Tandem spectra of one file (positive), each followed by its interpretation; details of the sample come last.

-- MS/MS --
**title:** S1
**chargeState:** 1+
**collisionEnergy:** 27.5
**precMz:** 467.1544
- moz=137.0596; ab=100; ann=C8H9O2+
- moz=177.0545; ab=12; ann=C10H9O3+
- moz=329.1015; ab=8; ann=C18H17O6+
- moz=149.0596; ab=8; ann=C9H9O2+
- moz=353.1023; ab=5; ann=C20H17O6+
- moz=179.0341; ab=4; ann=C9H7O4+
- moz=122.0364; ab=4
- moz=311.0920; ab=3
- moz=135.0439; ab=3; ann=C8H7O2+
- moz=175.0392; ab=3; ann=C10H7O3+
- moz=365.1004; ab=2
- moz=203.0343; ab=2; ann=C11H7O4+
- moz=131.0491; ab=2; ann=C9H7O+
- moz=303.0497; ab=2
- moz=107.0493; ab=2; ann=C7H7O+
- moz=147.0440; ab=2; ann=C9H7O2+
- moz=138.0627; ab=2
- moz=159.0441; ab=2; ann=C10H7O2+
- moz=149.0228; ab=2; ann=C8H5O3+
- moz=153.0541; ab=2; ann=C8H9O3+
- moz=325.1063; ab=2; ann=C19H17O5+
- moz=94.0416; ab=1
- moz=123.0440; ab=1; ann=C7H7O2+
- moz=151.0386; ab=1
- moz=161.0233; ab=1; ann=C9H5O3+
- moz=263.0542; ab=1
- moz=383.1115; ab=1; ann=C21H19O7+ (CH8O4 lost)
- moz=91.0546; ab=1
Annotation: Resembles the [M+H]+ spectrum of Coatlin A (O=C(c1ccc(O)c(C2OC(CO)C(O)C(O)C2O)c1O)C(O)Cc1ccc(O)cc1, m/z 437.1442); the precursor differs by +CH2O. Ion C22H27O11+, neutral C22H26O11. The formula is firmer than the structure. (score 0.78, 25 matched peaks).

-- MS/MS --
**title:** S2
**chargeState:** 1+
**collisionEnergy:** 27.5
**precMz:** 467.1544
- moz=137.0596; ab=100; ann=C8H9O2+
- moz=177.0545; ab=30; ann=C10H9O3+
- moz=149.0596; ab=16; ann=C9H9O2+
- moz=303.0496; ab=6
- moz=122.0363; ab=6
- moz=311.0911; ab=5
- moz=123.0443; ab=4; ann=C7H7O2+
- moz=135.0440; ab=3; ann=C8H7O2+
- moz=329.1008; ab=3; ann=C18H17O6+
- moz=147.0442; ab=2; ann=C9H7O2+
- moz=353.1017; ab=2; ann=C20H17O6+
- moz=287.1394; ab=2
- moz=85.0291; ab=2; ann=C4H5O2+
- moz=94.0416; ab=2
- moz=107.0495; ab=2
- moz=269.1281; ab=2
- moz=137.0235; ab=2
- moz=153.0544; ab=2; ann=C8H9O3+
- moz=138.0630; ab=2
- moz=305.0553; ab=2
- moz=283.0967; ab=2; ann=C17H15O4+
- moz=449.1806; ab=1
- moz=79.0547; ab=1
- moz=97.0287; ab=1
- moz=159.0443; ab=1; ann=C10H7O2+
- moz=95.0493; ab=1
- moz=365.1031; ab=1; ann=C21H17O6+
- moz=407.0743; ab=1
Annotation: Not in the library, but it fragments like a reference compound (O=C(Cc1ccc(O)c(O)c1)C(O)c1ccc(O)c(C2OC(CO)C(O)C(O)C2O)c1O) offset by +14.0157 = +CH2. That gives C22H26O11 ([M+H]+). The link is tentative. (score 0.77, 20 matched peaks).

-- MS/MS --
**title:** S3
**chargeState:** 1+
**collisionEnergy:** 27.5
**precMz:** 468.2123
- moz=303.1335; ab=100; ann=C16H19N2O4+
- moz=166.0861; ab=60; ann=C9H12NO2+
- moz=138.0912; ab=45; ann=C8H12NO+
- moz=110.0967; ab=42; ann=C7H12N+
- moz=120.0809; ab=25; ann=C8H10N+
- moz=468.2133; ab=24; ann=C25H30N3O6+ (precursor)
- moz=96.0812; ab=20; ann=C6H10N+
- moz=315.1328; ab=14; ann=C17H19N2O4+
- moz=95.0733; ab=12
- moz=94.0655; ab=11; ann=C6H8N+
- moz=108.0809; ab=10; ann=C7H10N+
- moz=93.0703; ab=10; ann=C7H9+
- moz=148.0754; ab=9; ann=C9H10NO+
- moz=285.1223; ab=6; ann=C16H17N2O3+
- moz=275.1391; ab=6; ann=C15H19N2O3+
- moz=304.1366; ab=5
- moz=161.0707; ab=5; ann=C9H9N2O+
- moz=299.1396; ab=4; ann=C17H19N2O3+
- moz=201.1022; ab=4; ann=C12H13N2O+
- moz=91.0546; ab=4
- moz=450.2014; ab=4
- moz=297.1219; ab=4
- moz=255.1123; ab=4
- moz=257.1284; ab=3
- moz=79.0549; ab=3
- moz=136.0756; ab=3
- moz=82.0650; ab=2
- moz=97.0645; ab=2
Annotation: Likely formula C25H29N3O6 ([M+H]+, ion C25H30N3O6+). Confidence 0.72.

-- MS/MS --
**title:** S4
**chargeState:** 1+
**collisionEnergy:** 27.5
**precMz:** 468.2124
- moz=303.1336; ab=100; ann=C16H19N2O4+
- moz=166.0862; ab=39; ann=C9H12NO2+
- moz=138.0912; ab=28; ann=C8H12NO+
- moz=110.0966; ab=27; ann=C7H12N+
- moz=468.2127; ab=20; ann=C25H30N3O6+ (precursor)
- moz=120.0809; ab=17; ann=C8H10N+
- moz=96.0812; ab=15; ann=C6H10N+
- moz=94.0656; ab=8; ann=C6H8N+
- moz=95.0734; ab=7
- moz=108.0810; ab=7; ann=C7H10N+
- moz=93.0703; ab=6; ann=C7H9+
- moz=315.1332; ab=6; ann=C17H19N2O4+
- moz=148.0757; ab=5; ann=C9H10NO+
- moz=275.1380; ab=5; ann=C15H19N2O3+
- moz=304.1367; ab=4
- moz=285.1235; ab=4
- moz=201.1020; ab=3
- moz=91.0547; ab=3
- moz=257.1284; ab=3
- moz=161.0711; ab=2
- moz=136.0753; ab=2
- moz=229.0972; ab=2
- moz=255.1133; ab=2
- moz=70.0959; ab=2
- moz=79.0548; ab=2
- moz=82.0657; ab=2
- moz=97.0650; ab=2
- moz=215.1173; ab=2
Annotation: Likely formula C25H29N3O6 ([M+H]+, ion C25H30N3O6+). Confidence 0.72.

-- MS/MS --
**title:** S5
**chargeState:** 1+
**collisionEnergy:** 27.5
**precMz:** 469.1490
- moz=469.1490; ab=100; ann=C25H25O9+ (precursor)
- moz=399.1069; ab=38; ann=C21H19O8+ (C4H6O lost)
- moz=369.0595; ab=21; ann=C19H13O8+
- moz=355.0436; ab=8; ann=C18H11O8+
- moz=441.1525; ab=8
- moz=233.0075; ab=5
- moz=211.0234; ab=4; ann=C9H7O6+
- moz=384.0835; ab=4; ann=C20H16O8+•
- moz=379.0808; ab=3; ann=C21H15O7+ (C4H10O2 lost)
- moz=353.0649; ab=3; ann=C19H13O7+
- moz=91.0547; ab=3; ann=C7H7+
- moz=407.0764; ab=3; ann=C22H15O8+ (C3H10O lost)
- moz=81.0704; ab=2; ann=C6H9+
- moz=193.0132; ab=2; ann=C9H5O5+
- moz=400.1100; ab=2
- moz=79.0547; ab=2; ann=C6H7+
- moz=178.0623; ab=2
- moz=107.0130; ab=2
- moz=107.0858; ab=2; ann=C8H11+
- moz=439.1017; ab=2; ann=C23H19O9+ (C2H6 lost)
- moz=175.0390; ab=2; ann=C10H7O3+
- moz=233.0445; ab=2; ann=C12H9O5+
- moz=394.1043; ab=2
- moz=107.0494; ab=2; ann=C7H7O+
- moz=147.0073; ab=2
- moz=67.0549; ab=2; ann=C5H7+
- moz=105.0702; ab=2; ann=C8H9+
- moz=93.0702; ab=2; ann=C7H9+
Annotation: Level 4: C25H25O9+.

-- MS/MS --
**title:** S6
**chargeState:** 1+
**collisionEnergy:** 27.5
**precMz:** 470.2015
- moz=104.0709; ab=100
- moz=87.0446; ab=45; ann=C4H7O2+
- moz=86.0606; ab=15
- moz=227.1067; ab=10; ann=C15H15O2+
- moz=201.0910; ab=8; ann=C13H13O2+
- moz=69.0342; ab=8; ann=C4H5O+
- moz=301.1064; ab=7
- moz=253.0861; ab=7; ann=C16H13O3+
- moz=273.1115; ab=7; ann=C16H17O4+
- moz=319.1174; ab=6; ann=C17H19O6+
- moz=203.1060; ab=6; ann=C13H15O2+
- moz=187.0751; ab=5; ann=C12H11O2+
- moz=209.0961; ab=5; ann=C15H13O+
- moz=225.0908; ab=5; ann=C15H13O2+
- moz=291.1215; ab=5
- moz=335.1112; ab=5; ann=C17H19O7+
- moz=299.0923; ab=4
- moz=337.1301; ab=4
- moz=317.1009; ab=4
- moz=255.1007; ab=4; ann=C16H15O3+
- moz=271.0969; ab=4
- moz=177.0544; ab=4
- moz=211.0757; ab=3
- moz=237.0913; ab=3
- moz=283.0966; ab=3
- moz=161.0599; ab=3
- moz=254.0935; ab=3
- moz=213.0914; ab=2
Annotation: The ion is C22H32NO10+. Confidence 0.96.

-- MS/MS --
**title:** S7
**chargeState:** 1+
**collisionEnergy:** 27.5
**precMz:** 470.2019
- moz=104.0709; ab=100
- moz=87.0446; ab=44; ann=C4H7O2+
- moz=227.1064; ab=18; ann=C15H15O2+
- moz=273.1117; ab=17; ann=C16H17O4+
- moz=86.0606; ab=16
- moz=319.1172; ab=15; ann=C17H19O6+
- moz=301.1068; ab=14
- moz=136.0617; ab=12
- moz=201.0906; ab=12; ann=C13H13O2+
- moz=209.0958; ab=12; ann=C15H13O+
- moz=255.1011; ab=12; ann=C16H15O3+
- moz=291.1220; ab=12; ann=C16H19O5+
- moz=203.1064; ab=11; ann=C13H15O2+
- moz=225.0906; ab=10; ann=C15H13O2+
- moz=187.0756; ab=10; ann=C12H11O2+
- moz=253.0855; ab=9; ann=C16H13O3+
- moz=335.1124; ab=9; ann=C17H19O7+
- moz=337.1276; ab=9; ann=C17H21O7+
- moz=299.0907; ab=8
- moz=69.0342; ab=8; ann=C4H5O+
- moz=271.0960; ab=7
- moz=70.0659; ab=7
- moz=317.1020; ab=6
- moz=161.0600; ab=6; ann=C10H9O2+
- moz=289.1067; ab=5; ann=C16H17O5+
- moz=213.0904; ab=5; ann=C14H13O2+
- moz=283.0958; ab=5
- moz=211.0757; ab=5; ann=C14H11O2+
Annotation: The ion is C22H32NO10+. Confidence 0.96.

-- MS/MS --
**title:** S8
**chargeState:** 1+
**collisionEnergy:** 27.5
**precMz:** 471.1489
- moz=177.0544; ab=100; ann=C10H9O3+
- moz=145.0282; ab=40; ann=C9H5O2+
- moz=69.0342; ab=16; ann=C4H5O+
- moz=117.0336; ab=14; ann=C8H5O+
- moz=85.0289; ab=7; ann=C4H5O2+
- moz=97.0287; ab=7; ann=C5H5O2+
- moz=87.0445; ab=5; ann=C4H7O2+
- moz=195.0649; ab=5; ann=C10H11O4+
- moz=149.0595; ab=5; ann=C9H9O2+
- moz=89.0390; ab=4; ann=C7H5+
- moz=115.0391; ab=3
- moz=339.1069; ab=3
- moz=57.0343; ab=3
- moz=321.0964; ab=3
- moz=127.0389; ab=3
- moz=178.0578; ab=2
- moz=133.0495; ab=2
- moz=134.0361; ab=1
Annotation: The ion is C21H27O12+. Likely class: Cinnamic acids and derivatives. Confidence 1.00.

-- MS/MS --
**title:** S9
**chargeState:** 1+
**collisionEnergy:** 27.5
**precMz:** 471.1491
- moz=177.0544; ab=100; ann=C10H9O3+
- moz=145.0282; ab=41; ann=C9H5O2+
- moz=69.0342; ab=17; ann=C4H5O+
- moz=117.0336; ab=14; ann=C8H5O+
- moz=85.0289; ab=7; ann=C4H5O2+
- moz=97.0287; ab=7; ann=C5H5O2+
- moz=195.0650; ab=5; ann=C10H11O4+
- moz=149.0595; ab=5; ann=C9H9O2+
- moz=87.0445; ab=5; ann=C4H7O2+
- moz=89.0390; ab=4
- moz=339.1070; ab=4
- moz=57.0343; ab=4
- moz=115.0392; ab=3
- moz=321.0964; ab=3
- moz=127.0389; ab=3
- moz=178.0579; ab=3
- moz=133.0495; ab=2
- moz=107.0859; ab=1
- moz=134.0365; ab=1
- moz=186.0548; ab=1
- moz=59.0498; ab=1
- moz=191.1793; ab=1
Annotation: The ion is C21H27O12+. Likely class: Cinnamic acids and derivatives. Confidence 1.00.

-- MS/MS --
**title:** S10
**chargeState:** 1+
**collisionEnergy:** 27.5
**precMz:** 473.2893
- moz=81.0340; ab=100; ann=C5H5O+
- moz=79.0548; ab=63; ann=C6H7+
- moz=473.2893; ab=61; ann=C28H41O6+ (precursor)
- moz=91.0547; ab=58; ann=C7H7+
- moz=93.0703; ab=47; ann=C7H9+
- moz=67.0549; ab=46; ann=C5H7+
- moz=105.0701; ab=42; ann=C8H9+
- moz=95.0495; ab=41; ann=C6H7O+
- moz=81.0704; ab=35; ann=C6H9+
- moz=147.1167; ab=29; ann=C11H15+
- moz=119.0856; ab=27; ann=C9H11+
- moz=193.1221; ab=24; ann=C12H17O2+
- moz=129.0699; ab=21; ann=C10H9+
- moz=95.0859; ab=20; ann=C7H11+
- moz=83.0860; ab=20; ann=C6H11+
- moz=55.0550; ab=20; ann=C4H7+
- moz=207.1377; ab=19; ann=C13H19O2+
- moz=171.1167; ab=18; ann=C13H15+
- moz=107.0857; ab=13; ann=C8H11+
- moz=83.0497; ab=12; ann=C5H7O+
- moz=131.0854; ab=12; ann=C10H11+
- moz=69.0706; ab=11; ann=C5H9+
- moz=53.0394; ab=11; ann=C4H5+
- moz=117.0700; ab=11; ann=C9H9+
- moz=133.1010; ab=10; ann=C10H13+
- moz=157.1012; ab=10; ann=C12H13+
- moz=107.0493; ab=8; ann=C7H7O+
- moz=161.1324; ab=8; ann=C12H17+
Annotation: The ion is C28H41O6+. Confidence 0.98.

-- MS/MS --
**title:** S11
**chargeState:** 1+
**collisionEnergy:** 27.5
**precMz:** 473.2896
- moz=81.0341; ab=100; ann=C5H5O+
- moz=79.0548; ab=71; ann=C6H7+
- moz=473.2896; ab=69; ann=C28H41O6+ (precursor)
- moz=91.0547; ab=63; ann=C7H7+
- moz=67.0549; ab=53; ann=C5H7+
- moz=93.0703; ab=49; ann=C7H9+
- moz=105.0702; ab=47; ann=C8H9+
- moz=81.0705; ab=47; ann=C6H9+
- moz=95.0496; ab=39; ann=C6H7O+
- moz=147.1167; ab=32; ann=C11H15+
- moz=119.0856; ab=29; ann=C9H11+
- moz=193.1223; ab=27; ann=C12H17O2+
- moz=129.0698; ab=25; ann=C10H9+
- moz=95.0859; ab=24; ann=C7H11+
- moz=83.0861; ab=23; ann=C6H11+
- moz=55.0550; ab=22; ann=C4H7+
- moz=171.1168; ab=21; ann=C13H15+
- moz=107.0859; ab=18; ann=C8H11+
- moz=207.1378; ab=18; ann=C13H19O2+
- moz=131.0854; ab=13; ann=C10H11+
- moz=133.1013; ab=13; ann=C10H13+
- moz=69.0706; ab=12; ann=C5H9+
- moz=83.0497; ab=12; ann=C5H7O+
- moz=145.1012; ab=11; ann=C11H13+
- moz=107.0495; ab=11; ann=C7H7O+
- moz=53.0394; ab=11; ann=C4H5+
- moz=111.0807; ab=10; ann=C7H11O+
- moz=143.0856; ab=10; ann=C11H11+
Annotation: The ion is C28H41O6+. Confidence 0.98.

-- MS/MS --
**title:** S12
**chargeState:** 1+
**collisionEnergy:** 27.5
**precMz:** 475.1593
- moz=475.1597; ab=100; ann=C24H27O10+ (precursor)
- moz=457.1490; ab=82; ann=C24H25O9+ (H2O lost)
- moz=341.1379; ab=22; ann=C20H21O5+
- moz=429.1538; ab=22; ann=C23H25O8+ (CH2O2 lost)
- moz=311.0912; ab=18; ann=C18H15O5+
- moz=178.0622; ab=16; ann=C10H10O3+•
- moz=326.1140; ab=12; ann=C19H18O5+•
- moz=371.1496; ab=12; ann=C21H23O6+
- moz=313.1071; ab=8; ann=C18H17O5+
- moz=369.1340; ab=8; ann=C21H21O6+
- moz=179.0703; ab=8; ann=C10H11O3+
- moz=149.0596; ab=6; ann=C9H9O2+
- moz=195.0650; ab=6; ann=C10H11O4+
- moz=181.0856; ab=6; ann=C10H13O3+
- moz=119.0856; ab=5; ann=C9H11+
- moz=151.0753; ab=5; ann=C9H11O2+
- moz=168.0780; ab=5
- moz=299.0914; ab=5; ann=C17H15O5+
- moz=385.1261; ab=5
- moz=205.0493; ab=5; ann=C11H9O4+
- moz=91.0548; ab=5; ann=C7H7+
- moz=163.0389; ab=5; ann=C9H7O3+
- moz=191.0697; ab=5; ann=C11H11O3+
- moz=353.1393; ab=5; ann=C21H21O5+
- moz=458.1518; ab=5
- moz=167.0703; ab=4; ann=C9H11O3+
- moz=413.1601; ab=4; ann=C23H25O7+ (CH2O3 lost)
- moz=273.0750; ab=4; ann=C15H13O5+
Annotation: The ion is C24H27O10+. Confidence 0.99.

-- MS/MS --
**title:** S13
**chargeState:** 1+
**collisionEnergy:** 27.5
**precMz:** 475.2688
- moz=475.2682; ab=100; ann=C27H39O7+ (precursor)
- moz=383.2213; ab=83; ann=C24H31O4+ (C3H8O3 lost)
- moz=457.2581; ab=57; ann=C27H37O6+ (H2O lost)
- moz=67.0550; ab=43; ann=C5H7+
- moz=79.0549; ab=41; ann=C6H7+
- moz=55.0551; ab=38; ann=C4H7+
- moz=81.0705; ab=38; ann=C6H9+
- moz=91.0547; ab=35; ann=C7H7+
- moz=401.2318; ab=35; ann=C24H33O5+ (C3H6O2 lost)
- moz=81.0341; ab=29; ann=C5H5O+
- moz=93.0703; ab=28; ann=C7H9+
- moz=161.0595; ab=27; ann=C10H9O2+
- moz=95.0860; ab=24; ann=C7H11+
- moz=105.0702; ab=23; ann=C8H9+
- moz=107.0859; ab=21; ann=C8H11+
- moz=289.1433; ab=20; ann=C17H21O4+
- moz=365.2115; ab=20; ann=C24H29O3+
- moz=95.0496; ab=19; ann=C6H7O+
- moz=83.0862; ab=19; ann=C6H11+
- moz=109.1014; ab=18; ann=C8H13+
- moz=97.1016; ab=17; ann=C7H13+
- moz=119.0855; ab=16; ann=C9H11+
- moz=129.0701; ab=16; ann=C10H9+
- moz=457.1537; ab=15
- moz=145.1008; ab=15; ann=C11H13+
- moz=163.1117; ab=15; ann=C11H15O+
- moz=117.0701; ab=14; ann=C9H9+
- moz=125.0961; ab=14; ann=C8H13O+
Annotation: The ion is C27H39O7+. Confidence 0.97.

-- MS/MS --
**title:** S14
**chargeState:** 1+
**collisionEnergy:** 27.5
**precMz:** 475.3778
- moz=171.1014; ab=100; ann=C9H15O3+
- moz=125.0962; ab=40; ann=C8H13O+
- moz=95.0859; ab=35; ann=C7H11+
- moz=109.1014; ab=35; ann=C8H13+
- moz=107.0858; ab=34; ann=C8H11+
- moz=81.0705; ab=24; ann=C6H9+
- moz=121.1013; ab=12; ann=C9H13+
- moz=67.0550; ab=12; ann=C5H7+
- moz=69.0706; ab=12; ann=C5H9+
- moz=93.0702; ab=10; ann=C7H9+
- moz=123.1169; ab=9; ann=C9H15+
- moz=205.1951; ab=9; ann=C15H25+
- moz=149.1324; ab=8; ann=C11H17+
- moz=153.0914; ab=8; ann=C9H13O2+
- moz=135.1172; ab=8; ann=C10H15+
- moz=83.0860; ab=7; ann=C6H11+
- moz=119.0859; ab=6; ann=C9H11+
- moz=137.1321; ab=6; ann=C10H17+
- moz=177.1634; ab=5; ann=C13H21+
- moz=287.2727; ab=5; ann=C21H35+
- moz=111.1171; ab=5; ann=C8H15+
- moz=457.3675; ab=5; ann=C30H49O3+ (H2O lost)
- moz=55.0550; ab=5; ann=C4H7+
- moz=79.0548; ab=5; ann=C6H7+
- moz=191.1796; ab=4; ann=C14H23+
- moz=105.0703; ab=4; ann=C8H9+
- moz=133.1011; ab=4; ann=C10H13+
- moz=143.1069; ab=4
Annotation: The ion is C30H51O4+. Confidence 0.99.

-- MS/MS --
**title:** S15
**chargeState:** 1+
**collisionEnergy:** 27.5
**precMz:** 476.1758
- moz=147.0439; ab=100; ann=C9H7O2+
- moz=119.0492; ab=18; ann=C8H7O+
- moz=97.0288; ab=16; ann=C5H5O2+
- moz=221.0805; ab=8; ann=C12H13O4+
- moz=243.0653; ab=8; ann=C14H11O4+
- moz=91.0547; ab=7; ann=C7H7+
- moz=177.0545; ab=7; ann=C10H9O3+
- moz=261.0751; ab=5; ann=C14H13O5+
- moz=145.0283; ab=3
- moz=159.0803; ab=3
- moz=167.0334; ab=2
- moz=279.0874; ab=2
- moz=197.0595; ab=2
- moz=215.0694; ab=2
- moz=148.0472; ab=2
- moz=417.1530; ab=2
- moz=169.0645; ab=1
- moz=185.0599; ab=1
- moz=131.0487; ab=1
- moz=159.0440; ab=1
- moz=187.0748; ab=1
- moz=84.0813; ab=1
- moz=65.0393; ab=1
- moz=131.0852; ab=1
- moz=149.0232; ab=1
Annotation: Likely formula C20H26O12 ([M+NH4]+, ion C20H30NO12+). Likely class: Cinnamic acids and derivatives. Confidence 0.95.
Candidates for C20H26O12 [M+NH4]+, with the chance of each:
- 0.10 O=C(C=Cc1ccc(O)cc1)OCC1(O)COC(OCC2OC(O)C(O)C(O)C2O)C1O (in silico)
- 0.07 O=C(O)CC(OC1OC(COC(=O)C=Cc2ccc(O)cc2)C(O)C(O)C1O)C(O)CO
- 0.83 none of these

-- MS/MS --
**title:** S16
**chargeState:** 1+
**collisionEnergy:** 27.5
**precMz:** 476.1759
- moz=173.0595; ab=100; ann=C11H9O2+
- moz=147.0439; ab=88; ann=C9H7O2+
- moz=261.0753; ab=84; ann=C14H13O5+
- moz=219.0649; ab=76; ann=C12H11O4+
- moz=215.0700; ab=70; ann=C13H11O3+
- moz=243.0649; ab=68; ann=C14H11O4+
- moz=145.0645; ab=67; ann=C10H9O+
- moz=279.0862; ab=59; ann=C14H15O6+
- moz=133.0647; ab=55; ann=C9H9O+
- moz=123.0441; ab=54; ann=C7H7O2+
- moz=161.0595; ab=48; ann=C10H9O2+
- moz=85.0289; ab=40; ann=C4H5O2+
- moz=197.0597; ab=40; ann=C13H9O2+
- moz=165.0546; ab=38; ann=C9H9O3+
- moz=233.0809; ab=34; ann=C13H13O4+
- moz=95.0131; ab=33; ann=C5H3O2+
- moz=201.0544; ab=31; ann=C12H9O3+
- moz=189.0542; ab=27; ann=C11H9O3+
- moz=86.0606; ab=23
- moz=97.0288; ab=22; ann=C5H5O2+
- moz=185.0594; ab=21; ann=C12H9O2+
- moz=131.0491; ab=21; ann=C9H7O+
- moz=119.0493; ab=20; ann=C8H7O+
- moz=69.0341; ab=19; ann=C4H5O+
- moz=142.0861; ab=18
- moz=187.0746; ab=17; ann=C12H11O2+
- moz=199.0752; ab=17; ann=C13H11O2+
- moz=116.0706; ab=15
Annotation: The ion is C20H30NO12+. Confidence 0.98.

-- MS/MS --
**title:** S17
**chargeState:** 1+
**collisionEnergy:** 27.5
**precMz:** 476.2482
- moz=175.1479; ab=100; ann=C13H19+
- moz=119.0856; ab=85; ann=C9H11+
- moz=133.1010; ab=36; ann=C10H13+
- moz=105.0700; ab=32; ann=C8H9+
- moz=107.0858; ab=18; ann=C8H11+
- moz=69.0705; ab=18; ann=C5H9+
- moz=81.0704; ab=16; ann=C6H9+
- moz=91.0545; ab=14; ann=C7H7+
- moz=95.0859; ab=13; ann=C7H11+
- moz=79.0547; ab=13; ann=C6H7+
- moz=55.0550; ab=12; ann=C4H7+
- moz=85.0289; ab=12; ann=C4H5O2+
- moz=93.0703; ab=11; ann=C7H9+
- moz=67.0548; ab=9; ann=C5H7+
- moz=147.1165; ab=8; ann=C11H15+
- moz=315.0852; ab=8
- moz=97.0286; ab=7; ann=C5H5O2+
- moz=81.0339; ab=7; ann=C5H5O+
- moz=385.2368; ab=7
- moz=95.0495; ab=7; ann=C6H7O+
- moz=135.1166; ab=7; ann=C10H15+
- moz=69.0341; ab=7; ann=C4H5O+
- moz=105.0185; ab=6; ann=C3H5O4+
- moz=83.0859; ab=6; ann=C6H11+
- moz=97.0653; ab=5; ann=C6H9O+
- moz=109.0286; ab=5; ann=C6H5O2+
- moz=121.1013; ab=5; ann=C9H13+
- moz=145.1012; ab=5; ann=C11H13+
Annotation: Likely formula C22H34O10 ([M+NH4]+, ion C22H38NO10+). Confidence 0.95.

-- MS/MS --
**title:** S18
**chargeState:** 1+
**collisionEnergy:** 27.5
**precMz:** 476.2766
- moz=335.2575; ab=100; ann=C21H35O3+
- moz=67.0549; ab=37; ann=C5H7+
- moz=62.0608; ab=35; ann=C2H8NO+
- moz=81.0705; ab=28; ann=C6H9+
- moz=79.0548; ab=24; ann=C6H7+
- moz=95.0860; ab=24; ann=C7H11+
- moz=93.0703; ab=22; ann=C7H9+
- moz=91.0546; ab=14; ann=C7H7+
- moz=107.0856; ab=12; ann=C8H11+
- moz=55.0550; ab=12; ann=C4H7+
- moz=304.2626; ab=11; ann=C20H34NO+
- moz=98.9843; ab=10; ann=H4O4P+
- moz=105.0701; ab=9; ann=C8H9+
- moz=121.1012; ab=8; ann=C9H13+
- moz=261.2214; ab=8; ann=C18H29O+
- moz=69.0706; ab=7; ann=C5H9+
- moz=109.1014; ab=7; ann=C8H13+
- moz=119.0855; ab=7; ann=C9H11+
- moz=458.2653; ab=7; ann=C23H41NO6P+ (H2O lost)
- moz=476.2725; ab=6; ann=C23H43NO7P+ (precursor)
- moz=83.0860; ab=6; ann=C6H11+
- moz=57.0343; ab=5; ann=C3H5O+
- moz=131.0855; ab=5; ann=C10H11+
- moz=135.1170; ab=5; ann=C10H15+
- moz=216.0633; ab=5; ann=C5H15NO6P+
- moz=133.1013; ab=5; ann=C10H13+
- moz=155.0105; ab=5; ann=C3H8O5P+
- moz=147.1167; ab=4
Annotation: Fragments are those of a lysophosphatidylethanolamine. Mass fits LPE 18:3, C23H42NO7P, as [M+H]+. The chain is known only by its carbons and double bonds.

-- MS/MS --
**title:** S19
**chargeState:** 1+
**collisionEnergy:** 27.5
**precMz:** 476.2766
- moz=335.2574; ab=100; ann=C21H35O3+
- moz=67.0549; ab=28; ann=C5H7+
- moz=81.0704; ab=22; ann=C6H9+
- moz=95.0859; ab=18; ann=C7H11+
- moz=93.0704; ab=14; ann=C7H9+
- moz=79.0548; ab=14; ann=C6H7+
- moz=55.0551; ab=7; ann=C4H7+
- moz=107.0857; ab=7; ann=C8H11+
- moz=91.0547; ab=6; ann=C7H7+
- moz=57.0343; ab=6; ann=C3H5O+
- moz=109.1014; ab=6; ann=C8H13+
- moz=69.0706; ab=6; ann=C5H9+
- moz=121.1013; ab=5; ann=C9H13+
- moz=105.0703; ab=5; ann=C8H9+
- moz=304.2627; ab=4
- moz=336.2603; ab=3
- moz=135.1166; ab=3
- moz=119.0858; ab=3
- moz=133.1007; ab=2
- moz=131.0854; ab=2
- moz=95.0493; ab=2
- moz=83.0859; ab=2
- moz=65.0391; ab=2
- moz=97.0650; ab=1
- moz=117.0698; ab=1
- moz=123.1168; ab=1
- moz=145.1009; ab=1
- moz=149.1325; ab=1
Annotation: [M+H]+ of LPE 18:3, C23H42NO7P (rule-based lipid annotation).

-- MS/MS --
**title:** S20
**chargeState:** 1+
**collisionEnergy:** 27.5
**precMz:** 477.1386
- moz=331.0808; ab=100; ann=C17H15O7+
- moz=301.0339; ab=31; ann=C15H9O7+
- moz=316.0574; ab=14; ann=C16H12O7+•
- moz=153.0182; ab=10; ann=C7H5O4+
- moz=273.0393; ab=7; ann=C14H9O6+
- moz=228.0414; ab=5
- moz=256.0358; ab=4
- moz=164.0467; ab=3
- moz=231.0285; ab=3
- moz=271.0594; ab=3
- moz=149.0235; ab=3
- moz=284.0316; ab=3
- moz=299.0542; ab=3
- moz=332.0838; ab=2
- moz=205.0495; ab=2
- moz=287.0549; ab=1
Annotation: Likely formula C23H24O11 ([M+H]+, ion C23H25O11+). Confidence 0.99.
